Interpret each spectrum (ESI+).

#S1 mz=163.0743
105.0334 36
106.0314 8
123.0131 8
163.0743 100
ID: The ion is C10H11O2+. Possibly formed in the source. Confidence 0.99. Observed at 86 s.
Annotated peaks: 105.0334 C7H5O+ loss of C3H6O; 163.0743 precursor

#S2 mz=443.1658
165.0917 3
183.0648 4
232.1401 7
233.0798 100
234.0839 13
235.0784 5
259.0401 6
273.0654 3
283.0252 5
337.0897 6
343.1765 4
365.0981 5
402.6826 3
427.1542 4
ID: The ion is C22H28NaO8+. Confidence 0.97. Observed at 164 s.
Annotated peaks: 235.0784 C7H16NaO7+; 259.0401 C8H12NaO8+

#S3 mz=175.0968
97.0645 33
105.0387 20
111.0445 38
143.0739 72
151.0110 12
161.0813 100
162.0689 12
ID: C8H15O4+; most likely C8H14O4 as [M+H]+. No structure assigned. Confidence 0.97. Observed at 197 s.
Ranked candidates for C8H14O4 [M+H]+: Dimethyl adipate, COC(=O)CCCCC(=O)OC, p=0.40; other, p=0.60
Annotated peaks: 97.0645 C6H9O+ loss of C2H6O3; 111.0445 C6H7O2+ loss of C2H8O2; 161.0813 C7H13O4+ loss of CH2

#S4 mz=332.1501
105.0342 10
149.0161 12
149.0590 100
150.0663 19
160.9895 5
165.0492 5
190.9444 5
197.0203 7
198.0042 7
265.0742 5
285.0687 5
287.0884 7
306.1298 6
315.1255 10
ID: C18H18O5, seen as [M+NH4]+; assigned to Diethylene glycol dibenzoate, O=C(OCCOCCOC(=O)c1ccccc1)c1ccccc1. Confidence 0.92. Observed at 221 s.
Ranked candidates for C18H18O5 [M+NH4]+: Diethylene glycol dibenzoate, O=C(OCCOCCOC(=O)c1ccccc1)c1ccccc1, p=0.92; other, p=0.08
Annotated peaks: 105.0342 C7H5O+ benzoyl; 149.0590 C9H9O2+; 287.0884 C16H15O5+ loss of C2H7N; 315.1255 C18H19O5+ loss of NH3

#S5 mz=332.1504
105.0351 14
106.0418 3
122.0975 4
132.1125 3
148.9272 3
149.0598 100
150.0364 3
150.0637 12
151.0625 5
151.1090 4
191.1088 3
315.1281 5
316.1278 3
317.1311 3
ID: C18H18O5, seen as [M+NH4]+; assigned to Diethylene glycol dibenzoate, O=C(OCCOCCOC(=O)c1ccccc1)c1ccccc1. Class: Benzene and substituted derivatives. Confidence 0.94. Observed at 255 s.
Ranked candidates for C18H18O5 [M+NH4]+: Diethylene glycol dibenzoate, O=C(OCCOCCOC(=O)c1ccccc1)c1ccccc1, p=0.94; other, p=0.06
Annotated peaks: 105.0351 C7H5O+ benzoyl; 149.0598 C9H9O2+

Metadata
MS platform: maXis
Run type: blank
Method: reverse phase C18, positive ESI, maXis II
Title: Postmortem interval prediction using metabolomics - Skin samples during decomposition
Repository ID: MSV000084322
